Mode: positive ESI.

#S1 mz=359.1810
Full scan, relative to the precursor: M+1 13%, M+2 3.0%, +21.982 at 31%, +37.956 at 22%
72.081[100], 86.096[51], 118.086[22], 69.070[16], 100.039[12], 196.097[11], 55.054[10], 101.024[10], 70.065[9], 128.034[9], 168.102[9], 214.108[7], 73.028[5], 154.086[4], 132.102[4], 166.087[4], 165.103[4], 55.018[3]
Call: Likely formula C16H26N2O7 ([M+H]+, ion C16H27N2O7+). Class: Carboxylic acids and derivatives. Estimated probability 0.98. RT = 1.6 min Collision energy 50.
Structure candidates for C16H26N2O7 [M+H]+, most likely first: CCC(C)C(NC(=O)C(=O)CCC(=O)O)C(=O)NC(C(=O)O)C(C)C (in silico), p=22% | not listed, p=78%
Fragment ions: 55.054 C4H7+ | 69.070 C5H9+ | 70.065 C4H8N+ | 72.081 C4H10N+ | 73.028 C3H5O2+ | 86.096 C5H12N+ | 100.039 C4H6NO2+ | 101.024 C4H5O3+ | 118.086 C5H12NO2+ | 128.034 C5H6NO3+ | 132.102 C6H14NO2+ | 154.086 C8H12NO2+ | 168.102 C9H14NO2+ | 196.097 C10H14NO3+ | 214.108 C10H16NO4+

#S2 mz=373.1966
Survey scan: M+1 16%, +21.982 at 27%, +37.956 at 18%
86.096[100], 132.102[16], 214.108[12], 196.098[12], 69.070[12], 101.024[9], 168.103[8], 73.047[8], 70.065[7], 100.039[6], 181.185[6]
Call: Likely formula C17H28N2O7 ([M+H]+, ion C17H29N2O7+). Class: Carboxylic acids and derivatives. Estimated probability 0.97. RT = 1.6 min Collision energy 50.
Structure candidates for C17H28N2O7 [M+H]+, most likely first: CCC(C)C(NC(=O)C(NC(=O)C(=O)CCC(=O)O)C(C)CC)C(=O)O (in silico), p=10% | not listed, p=90%
Fragment ions: 69.070 C5H9+ | 70.065 C4H8N+ | 86.096 C5H12N+ | 100.039 C4H6NO2+ | 101.024 C4H5O3+ | 132.102 C6H14NO2+ | 168.103 C9H14NO2+ | 196.098 C10H14NO3+

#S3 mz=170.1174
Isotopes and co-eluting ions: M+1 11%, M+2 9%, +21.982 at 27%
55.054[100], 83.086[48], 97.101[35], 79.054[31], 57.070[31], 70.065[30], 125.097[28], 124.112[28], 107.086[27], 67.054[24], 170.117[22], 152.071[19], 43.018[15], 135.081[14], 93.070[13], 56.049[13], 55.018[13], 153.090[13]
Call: The ion is C9H16NO2+. Estimated probability 1.00. RT = 1.6 min Collision energy 50.
Fragment ions: 43.018 C2H3O+ | 55.018 C3H3O+ | 55.054 C4H7+ | 56.049 C3H6N+ | 57.070 C4H9+ | 67.054 C5H7+ | 70.065 C4H8N+ | 79.054 C6H7+ (C3H9NO2 lost) | 83.086 C6H11+ (C3H5NO2 lost) | 93.070 C7H9+ (C2H7NO2 lost) | 97.101 C7H13+ (C2H3NO2 lost) | 107.086 C8H11+ (CH5NO2 lost) | 124.112 C8H14N+ (CH2O2 lost) | 125.097 C8H13O+ (CH3NO lost) | 135.081 C9H11O+ (H2O + NH3 lost) | 153.090 C9H13O2+ (NH3 lost) | 170.117 C9H16NO2+ precursor

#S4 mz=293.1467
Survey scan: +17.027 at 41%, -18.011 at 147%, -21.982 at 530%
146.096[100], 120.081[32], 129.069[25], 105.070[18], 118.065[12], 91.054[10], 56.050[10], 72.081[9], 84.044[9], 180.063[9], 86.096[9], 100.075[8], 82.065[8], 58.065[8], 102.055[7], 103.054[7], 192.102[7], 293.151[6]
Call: Likely formula C13H22N2O4 ([M+Na]+, ion C13H22N2NaO4+). Class: Carboxylic acids and derivatives. This ion alone may not settle the call. Estimated probability 0.92. RT = 1.7 min Collision energy 50.
Fragment ions: 56.050 C3H6N+ | 58.065 C3H8N+ | 72.081 C4H10N+ | 82.065 C5H8N+ | 84.044 C4H6NO+ | 86.096 C5H12N+ | 91.054 C7H7+ | 100.075 C5H10NO+ | 102.055 C4H8NO2+ | 103.054 C8H7+ | 105.070 C8H9+ | 118.065 C8H8N+ | 120.081 C8H10N+ | 129.069 C10H9+ | 146.096 C10H12N+ | 180.063 C7H11NNaO3+ | 192.102 C11H14NO2+

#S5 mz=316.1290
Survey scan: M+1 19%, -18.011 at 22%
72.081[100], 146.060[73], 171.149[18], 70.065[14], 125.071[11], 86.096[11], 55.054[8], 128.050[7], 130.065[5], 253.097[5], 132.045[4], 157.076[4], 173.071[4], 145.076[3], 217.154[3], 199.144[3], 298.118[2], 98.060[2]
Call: Best ion formula, uncertain: C16H18N3O4+. Estimated probability 0.75. RT = 1.7 min Collision energy 50.
Structure candidates for C16H17N3O4 [M+H]+, most likely first: Asperochramide D, O=C1NC(CC2(O)C(=O)Nc3ccccc32)C(=O)N2CCCC12, p=19% | not listed, p=81%
Fragment ions: 55.054 C4H7+ | 70.065 C4H8N+ | 72.081 C4H10N+ | 86.096 C5H12N+ | 125.071 C6H9N2O+ | 128.050 C9H6N+ | 130.065 C9H8N+ | 132.045 C8H6NO+ | 146.060 C9H8NO+ | 157.076 C10H9N2+ | 173.071 C10H9N2O+ | 253.097 C15H13N2O2+ (CH5NO2 lost)

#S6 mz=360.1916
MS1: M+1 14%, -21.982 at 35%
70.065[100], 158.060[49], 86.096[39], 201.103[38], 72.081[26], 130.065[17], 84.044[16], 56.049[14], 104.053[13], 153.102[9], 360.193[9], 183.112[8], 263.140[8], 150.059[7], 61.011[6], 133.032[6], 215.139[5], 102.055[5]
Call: Likely formula C19H25N3O4 ([M+H]+, ion C19H26N3O4+). Estimated probability 0.79. RT = 1.7 min Collision energy 50.
Fragment ions: 56.049 C3H6N+ | 70.065 C4H8N+ | 72.081 C4H10N+ | 84.044 C4H6NO+ | 86.096 C5H12N+ | 102.055 C4H8NO2+ | 130.065 C9H8N+ | 153.102 C8H13N2O+ | 158.060 C10H8NO+ | 183.112 C9H15N2O2+ | 201.103 C12H13N2O+ | 215.139 C10H19N2O3+ | 263.140 C14H19N2O3+ (C5H7NO lost) | 360.193 C19H26N3O4+ precursor

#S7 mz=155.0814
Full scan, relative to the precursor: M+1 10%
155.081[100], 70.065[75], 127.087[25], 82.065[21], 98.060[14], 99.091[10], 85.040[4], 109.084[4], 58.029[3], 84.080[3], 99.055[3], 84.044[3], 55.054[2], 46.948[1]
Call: Cyclo-prolylglycine, O=C1NCC(=O)N2CCCC12 or a close isomer (C7H10N2O2, [M+H]+). Class: Carboxylic acids and derivatives. Estimated probability 0.91. RT = 1.7 min Collision energy 50.
Structure candidates for C7H10N2O2 [M+H]+, most likely first: Cyclo-prolylglycine, O=C1NCC(=O)N2CCCC12, p=91% | not listed, p=9%
Fragment ions: 58.029 C2H4NO+ (C5H7NO lost) | 70.065 C4H8N+ (C3H3NO2 lost) | 82.065 C5H8N+ (C2H3NO2 lost) | 85.040 C3H5N2O+ (C4H6O lost) | 98.060 C5H8NO+ (C2H3NO lost) | 99.091 C5H11N2+ (C2O2 lost) | 127.087 C6H11N2O+ (CO lost) | 155.081 C7H11N2O2+ precursor

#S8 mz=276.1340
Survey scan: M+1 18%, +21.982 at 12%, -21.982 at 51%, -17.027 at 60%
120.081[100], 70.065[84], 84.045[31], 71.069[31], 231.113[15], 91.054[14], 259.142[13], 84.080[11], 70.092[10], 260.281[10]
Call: Best ion formula, uncertain: C14H18N3O3+. Class: Carboxylic acids and derivatives. Estimated probability 0.86. RT = 1.8 min Collision energy 50.
Fragment ions: 70.065 C4H8N+ | 84.045 C4H6NO+ | 84.080 C5H10N+ | 91.054 C7H7+ | 120.081 C8H10N+ | 231.113 C13H15N2O2+ (CH3NO lost)

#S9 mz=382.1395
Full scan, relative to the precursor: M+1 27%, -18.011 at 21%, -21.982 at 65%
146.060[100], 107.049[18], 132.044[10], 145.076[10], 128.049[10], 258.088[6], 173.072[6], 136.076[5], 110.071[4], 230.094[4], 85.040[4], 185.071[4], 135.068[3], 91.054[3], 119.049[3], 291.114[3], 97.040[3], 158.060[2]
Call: Likely formula C20H19N3O5 ([M+H]+, ion C20H20N3O5+). Estimated probability 0.87. RT = 1.8 min Collision energy 50.
Structure candidates for C20H19N3O5 [M+H]+, most likely first: O=C1NC(Cc2ccc(O)cc2)C(=O)N2OC3Nc4ccccc4C3(O)CC12 (in silico), p=9% | O=C1NC(CC2(O)C(=O)Nc3ccccc32)C(=O)NC1Cc1ccc(O)cc1 (in silico), p=3% | not listed, p=88%
Fragment ions: 107.049 C7H7O+ | 110.071 C5H8N3+ | 128.049 C9H6N+ | 132.044 C8H6NO+ | 136.076 C8H10NO+ | 145.076 C9H9N2+ | 146.060 C9H8NO+ | 173.072 C10H9N2O+ | 258.088 C13H12N3O3+

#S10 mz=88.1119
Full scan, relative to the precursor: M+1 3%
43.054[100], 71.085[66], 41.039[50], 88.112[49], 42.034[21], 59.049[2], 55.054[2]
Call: The ion is C5H14N+. Class: Organonitrogen compounds. Estimated probability 1.00. RT = 1.8 min Collision energy 50.
Fragment ions: 41.039 C3H5+ (C2H9N lost) | 43.054 C3H7+ (C2H7N lost) | 71.085 C5H11+ (NH3 lost) | 88.112 C5H14N+ precursor

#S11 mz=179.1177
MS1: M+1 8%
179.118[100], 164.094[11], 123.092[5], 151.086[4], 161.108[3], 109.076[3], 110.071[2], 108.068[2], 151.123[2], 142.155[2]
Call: The ion is C10H15N2O+. Estimated probability 1.00. RT = 1.9 min Collision energy 50.
Fragment ions: 108.068 C6H8N2+• | 109.076 C6H9N2+ (C4H6O lost) | 123.092 C7H11N2+ (C3H4O lost) | 151.086 C8H11N2O+ (C2H4 lost) | 151.123 C9H15N2+ (CO lost) | 161.108 C10H13N2+ (H2O lost) | 164.094 C9H12N2O+• | 179.118 C10H15N2O+ precursor

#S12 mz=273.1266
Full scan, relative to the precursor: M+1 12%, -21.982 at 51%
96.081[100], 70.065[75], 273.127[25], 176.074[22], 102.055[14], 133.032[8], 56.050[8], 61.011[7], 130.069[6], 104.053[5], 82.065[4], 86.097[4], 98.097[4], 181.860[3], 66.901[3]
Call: Best ion formula, uncertain: C12H21N2O3S+. Class: Carboxylic acids and derivatives. Estimated probability 0.68. RT = 2.0 min Collision energy 50.
Fragment ions: 56.050 C3H6N+ | 61.011 C2H5S+ | 70.065 C4H8N+ | 82.065 C5H8N+ | 96.081 C6H10N+ | 102.055 C4H8NO2+ | 104.053 C4H10NS+ | 130.069 C6H12NS+ | 133.032 C5H9O2S+ | 176.074 C7H14NO2S+ (C5H7NO lost) | 273.127 C12H21N2O3S+ precursor

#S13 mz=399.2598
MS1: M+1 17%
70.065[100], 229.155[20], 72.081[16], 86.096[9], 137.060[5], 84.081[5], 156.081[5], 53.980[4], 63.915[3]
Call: Likely formula C19H34N4O5 ([M+H]+, ion C19H35N4O5+). Estimated probability 0.98. RT = 2.0 min Collision energy 50.
Structure candidates for C19H34N4O5 [M+H]+, most likely first: CCC(C)C(NC(=O)C1CCCN1C(=O)C(NC(=O)C(C)N)C(C)C)C(=O)O, p=18% | CC(C)CC(NC(=O)C1CCCN1C(=O)C(NC(=O)C(C)N)C(C)C)C(=O)O (in silico), p=4% | not listed, p=78%
Fragment ions: 70.065 C4H8N+ | 72.081 C4H10N+ | 84.081 C5H10N+ | 86.096 C5H12N+ | 137.060 C8H9O2+ | 156.081 C11H10N+ | 229.155 C11H21N2O3+

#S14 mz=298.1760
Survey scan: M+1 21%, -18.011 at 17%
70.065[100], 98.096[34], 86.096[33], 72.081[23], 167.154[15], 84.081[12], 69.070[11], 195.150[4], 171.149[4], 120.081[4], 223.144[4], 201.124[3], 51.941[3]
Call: Likely formula C14H23N3O4 ([M+H]+, ion C14H24N3O4+). Estimated probability 0.78. RT = 2.0 min Collision energy 50.
Fragment ions: 69.070 C5H9+ | 70.065 C4H8N+ | 72.081 C4H10N+ | 84.081 C5H10N+ | 86.096 C5H12N+ | 98.096 C6H12N+ | 120.081 C8H10N+ | 167.154 C10H19N2+ | 171.149 C9H19N2O+ | 195.150 C11H19N2O+

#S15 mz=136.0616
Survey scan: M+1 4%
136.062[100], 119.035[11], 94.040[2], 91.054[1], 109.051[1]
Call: The ion is C5H6N5+. Class: Imidazopyrimidines. Estimated probability 1.00. RT = 2.3 min Collision energy 50.
Fragment ions: 94.040 C4H4N3+ (CH2N2 lost) | 109.051 C4H5N4+ (HCN lost) | 119.035 C5H3N4+ (NH3 lost) | 136.062 C5H6N5+ precursor

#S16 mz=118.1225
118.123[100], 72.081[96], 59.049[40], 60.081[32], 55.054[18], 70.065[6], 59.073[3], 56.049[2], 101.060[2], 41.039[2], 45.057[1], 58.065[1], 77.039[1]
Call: The ion is C6H16NO+. Class: Organonitrogen compounds. Estimated probability 1.00. RT = 2.5 min Collision energy 50.
Structure candidates for C6H16NO [M]+, most likely first: 2-methylcholine, CC(O)C[N+](C)(C)C, p=30% | not listed, p=70%
Fragment ions: 55.054 C4H7+ (C2H9NO lost) | 59.049 C3H7O+ (C3H9N lost) | 60.081 C3H10N+ (C3H6O lost) | 70.065 C4H8N+ (C2H8O lost) | 72.081 C4H10N+ (C2H6O lost) | 118.123 C6H16NO+ precursor

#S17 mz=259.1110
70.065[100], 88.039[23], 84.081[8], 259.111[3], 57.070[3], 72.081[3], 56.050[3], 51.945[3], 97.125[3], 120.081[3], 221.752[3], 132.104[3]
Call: Formula C11H18N2O3S ([M+H]+), rings plus double bonds: 4. No structure assigned. RT = 2.7 min Collision energy 50.
Fragment ions: 70.065 C4H8N+ | 84.081 C5H10N+ | 88.039 C3H6NO2+ | 259.111 C11H19N2O3S+ precursor

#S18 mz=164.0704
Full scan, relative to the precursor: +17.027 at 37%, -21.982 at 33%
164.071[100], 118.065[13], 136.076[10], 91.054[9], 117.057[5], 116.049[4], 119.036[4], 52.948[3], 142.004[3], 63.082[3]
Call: The ion is C9H10NO2+. Class: Pyridines and derivatives. Estimated probability 1.00. RT = 3.0 min Collision energy 50.
Fragment ions: 91.054 C7H7+ (C2H3NO2 lost) | 116.049 C8H6N+ (CH4O2 lost) | 117.057 C8H7N+• | 118.065 C8H8N+ (CH2O2 lost) | 119.036 C7H5NO+• | 136.076 C8H10NO+ (CO lost) | 164.071 C9H10NO2+ precursor

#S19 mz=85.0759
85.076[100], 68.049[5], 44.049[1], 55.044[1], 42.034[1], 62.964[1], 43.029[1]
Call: Likely formula C4H8N2 ([M+H]+, ion C4H9N2+). Estimated probability 0.95. RT = 3.0 min Collision energy 50.
Fragment ions: 42.034 C2H4N+ (C2H5N lost) | 44.049 C2H6N+ (C2H3N lost) | 68.049 C4H6N+ (NH3 lost) | 85.076 C4H9N2+ precursor

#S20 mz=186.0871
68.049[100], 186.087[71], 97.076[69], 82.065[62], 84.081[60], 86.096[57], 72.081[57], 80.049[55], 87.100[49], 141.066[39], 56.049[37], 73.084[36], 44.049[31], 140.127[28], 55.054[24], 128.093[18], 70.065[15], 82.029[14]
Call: The ion is C7H12N3O3+. Estimated probability 0.99. RT = 3.3 min Collision energy 50.
Structure candidates for C7H11N3O3 [M+H]+, most likely first: 6-hydroxy-7-oxo-1,6-diazabicyclo[3.2.1]octane-2-carboxamide, NC(=O)C1CCC2CN1C(=O)N2O, p=19% | O=NCC1CCC2CN1C(=O)N2O, p=6% | 2-oxo-3-oxa-1,4-diazabicyclo[3.3.1]nonane-8-carboxamide, NC(=O)C1CCC2CN1C(=O)ON2, p=5% | not listed, p=70%
Fragment ions: 44.049 C2H6N+ | 55.054 C4H7+ | 56.049 C3H6N+ | 68.049 C4H6N+ | 70.065 C4H8N+ | 72.081 C4H10N+ | 80.049 C5H6N+ | 82.029 C4H4NO+ | 82.065 C5H8N+ | 84.081 C5H10N+ | 86.096 C5H12N+ (C2N2O3 lost) | 97.076 C5H9N2+ (C2H3NO3 lost) | 141.066 C6H9N2O2+ (CH3NO lost) | 186.087 C7H12N3O3+ precursor

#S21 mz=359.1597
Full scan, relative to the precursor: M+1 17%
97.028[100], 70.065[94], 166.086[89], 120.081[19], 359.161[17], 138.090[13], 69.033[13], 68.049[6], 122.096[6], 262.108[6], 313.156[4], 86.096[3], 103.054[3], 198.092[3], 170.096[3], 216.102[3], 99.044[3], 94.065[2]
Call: Likely formula C19H22N2O5 ([M+H]+, ion C19H23N2O5+). Class: Carboxylic acids and derivatives. Estimated probability 0.96. RT = 3.5 min Collision energy 50.
Fragment ions: 68.049 C4H6N+ | 69.033 C4H5O+ | 70.065 C4H8N+ | 97.028 C5H5O2+ | 120.081 C8H10N+ | 122.096 C8H12N+ | 138.090 C8H12NO+ | 166.086 C9H12NO2+ | 359.161 C19H23N2O5+ precursor

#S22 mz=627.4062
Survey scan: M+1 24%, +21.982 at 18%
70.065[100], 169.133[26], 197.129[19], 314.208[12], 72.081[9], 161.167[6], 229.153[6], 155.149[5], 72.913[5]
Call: The ion is C30H55N6O8+. Estimated probability 0.99. RT = 3.9 min Collision energy 50.
Structure candidates for C15H27N3O4 [2M+H]+, most likely first: Pro-Val-Val, CC(C)C(NC(=O)C(NC(=O)C1CCCN1)C(C)C)C(=O)O, p=30% | not listed, p=70%
Fragment ions: 70.065 C4H8N+ | 72.081 C4H10N+ | 169.133 C9H17N2O+ | 197.129 C10H17N2O2+ | 314.208 C15H28N3O4+

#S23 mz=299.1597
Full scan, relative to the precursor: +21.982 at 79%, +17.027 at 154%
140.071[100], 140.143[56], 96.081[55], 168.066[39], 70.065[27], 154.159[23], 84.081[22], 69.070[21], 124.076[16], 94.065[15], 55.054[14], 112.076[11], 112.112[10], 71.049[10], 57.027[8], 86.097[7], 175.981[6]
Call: Likely formula C14H22N2O5 ([M+H]+, ion C14H23N2O5+). Estimated probability 0.73. RT = 4.6 min Collision energy 50.
Fragment ions: 55.054 C4H7+ | 69.070 C5H9+ | 70.065 C4H8N+ | 71.049 C4H7O+ | 84.081 C5H10N+ | 86.097 C5H12N+ | 94.065 C6H8N+ | 96.081 C6H10N+ | 112.076 C6H10NO+ | 112.112 C7H14N+ | 124.076 C7H10NO+ | 140.071 C7H10NO2+ | 140.143 C9H18N+ | 154.159 C10H20N+ | 168.066 C8H10NO3+

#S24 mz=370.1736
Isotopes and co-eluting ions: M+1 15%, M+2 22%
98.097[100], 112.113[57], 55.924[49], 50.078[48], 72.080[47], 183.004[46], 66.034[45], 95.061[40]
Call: Likely formula C15H29N3O5 ([M+K]+, ion C15H29KN3O5+). This ion alone may not settle the call. Estimated probability 0.92. RT = 4.7 min Collision energy 50.
Fragment ions: 66.034 C4H4N+ | 72.080 C4H10N+ | 95.061 C5H7N2+ | 98.097 C6H12N+ | 112.113 C7H14N+

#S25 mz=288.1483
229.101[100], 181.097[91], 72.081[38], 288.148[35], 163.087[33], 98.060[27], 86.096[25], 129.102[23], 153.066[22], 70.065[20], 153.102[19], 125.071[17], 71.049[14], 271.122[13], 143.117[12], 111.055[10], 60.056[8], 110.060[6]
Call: Likely formula C11H21N5O2S ([M+H]+, ion C11H22N5O2S+). Class: Carboximidic acids and derivatives. Estimated probability 0.92. RT = 4.8 min Collision energy 50.
Structure candidates for C11H21N5O2S [M+H]+, most likely first: CSCCC1NC(=O)C(CCCNC(=N)N)NC1=O (in silico), p=22% | not listed, p=78%
Fragment ions: 70.065 C4H8N+ | 71.049 C4H7O+ | 72.081 C4H10N+ | 86.096 C5H12N+ | 98.060 C5H8NO+ | 110.060 C6H8NO+ | 111.055 C5H7N2O+ | 125.071 C6H9N2O+ | 129.102 C6H13N2O+ | 143.117 C7H15N2O+ | 153.066 C7H9N2O2+ | 153.102 C8H13N2O+ | 163.087 C9H11N2O+ | 181.097 C9H13N2O2+ | 229.101 C10H17N2O2S+ (CH5N3 lost) | 271.122 C11H19N4O2S+ (NH3 lost) | 288.148 C11H22N5O2S+ precursor

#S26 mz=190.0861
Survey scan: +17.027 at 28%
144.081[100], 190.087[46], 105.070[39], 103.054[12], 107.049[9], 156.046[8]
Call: Likely formula C11H11NO2 ([M+H]+, ion C11H12NO2+). Estimated probability 0.91. RT = 4.8 min Collision energy 50.
Fragment ions: 103.054 C8H7+ (C3H5NO2 lost) | 105.070 C8H9+ (C3H3NO2 lost) | 107.049 C7H7O+ (C4H5NO lost) | 144.081 C10H10N+ (CH2O2 lost) | 190.087 C11H12NO2+ precursor

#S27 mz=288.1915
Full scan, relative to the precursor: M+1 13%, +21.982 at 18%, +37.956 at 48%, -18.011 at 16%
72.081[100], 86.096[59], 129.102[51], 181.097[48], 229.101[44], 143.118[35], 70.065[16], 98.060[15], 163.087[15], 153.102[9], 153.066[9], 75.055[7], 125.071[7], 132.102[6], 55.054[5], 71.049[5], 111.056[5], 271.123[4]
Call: Likely formula C13H25N3O4 ([M+H]+, ion C13H26N3O4+). Estimated probability 0.99. RT = 4.8 min Collision energy 50.
Structure candidates for C13H25N3O4 [M+H]+, most likely first: Gly-Val-Ile, CCC(C)C(NC(=O)C(NC(=O)CN)C(C)C)C(=O)O, p=8% | Gly-Ile-Val, CCC(C)C(NC(=O)CN)C(=O)NC(C(=O)O)C(C)C, p=4% | not listed, p=88%
Fragment ions: 55.054 C4H7+ | 70.065 C4H8N+ | 71.049 C4H7O+ | 72.081 C4H10N+ | 75.055 C2H7N2O+ | 86.096 C5H12N+ | 98.060 C5H8NO+ | 111.056 C5H7N2O+ | 125.071 C6H9N2O+ | 129.102 C6H13N2O+ | 132.102 C6H14NO2+ | 143.118 C7H15N2O+ | 153.066 C7H9N2O2+ | 153.102 C8H13N2O+

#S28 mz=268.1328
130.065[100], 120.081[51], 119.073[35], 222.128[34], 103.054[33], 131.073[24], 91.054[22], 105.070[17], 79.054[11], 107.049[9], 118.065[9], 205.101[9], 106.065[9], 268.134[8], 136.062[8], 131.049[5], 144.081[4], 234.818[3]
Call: The ion is C17H18NO2+. Class: Carboxylic acids and derivatives. Estimated probability 1.00. RT = 4.9 min Collision energy 50.
Structure candidates, most likely first: O=C(O)C(Cc1ccccc1)NCC(O)c1ccccc1 as [M+H-H2O]+ (in silico), p=17% | 2-(1,3-dihydroisoindol-2-yl)-3-phenylpropanoic acid, O=C(O)C(Cc1ccccc1)N1Cc2ccccc2C1 as [M+H]+, p=9% | not listed, p=74%
Fragment ions: 79.054 C6H7+ | 91.054 C7H7+ | 103.054 C8H7+ | 105.070 C8H9+ | 106.065 C7H8N+ | 107.049 C7H7O+ | 118.065 C8H8N+ | 119.073 C8H9N+• | 120.081 C8H10N+ | 130.065 C9H8N+ | 131.049 C9H7O+ | 131.073 C9H9N+• | 144.081 C10H10N+ | 205.101 C16H13+ (CH5NO2 lost) | 222.128 C16H16N+ (CH2O2 lost) | 268.134 C17H18NO2+ precursor

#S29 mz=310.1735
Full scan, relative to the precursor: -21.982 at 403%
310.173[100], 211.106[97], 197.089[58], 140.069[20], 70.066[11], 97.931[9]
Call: Likely formula C13H25N3O4 ([M+Na]+, ion C13H25N3NaO4+). Estimated probability 0.97. RT = 4.9 min Collision energy 50.
Structure candidates for C13H25N3O4 [M+Na]+, most likely first: Ile-Gly-Val, CCC(C)C(N)C(=O)NCC(=O)NC(C(=O)O)C(C)C, p=5% | Leu-Gly-Val, CC(C)CC(N)C(=O)NCC(=O)NC(C(=O)O)C(C)C, p=5% | not listed, p=90%
Fragment ions: 70.066 C4H8N+ | 140.069 C5H11NNaO2+ | 197.089 C7H14N2NaO3+ | 211.106 C8H16N2NaO3+ (C5H9NO lost) | 310.173 C13H25N3NaO4+ precursor

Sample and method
MS platform: Thermo Orbitrap Exploris 240
Run type: pooled QC
Sample: material: Bacterial cells
Project: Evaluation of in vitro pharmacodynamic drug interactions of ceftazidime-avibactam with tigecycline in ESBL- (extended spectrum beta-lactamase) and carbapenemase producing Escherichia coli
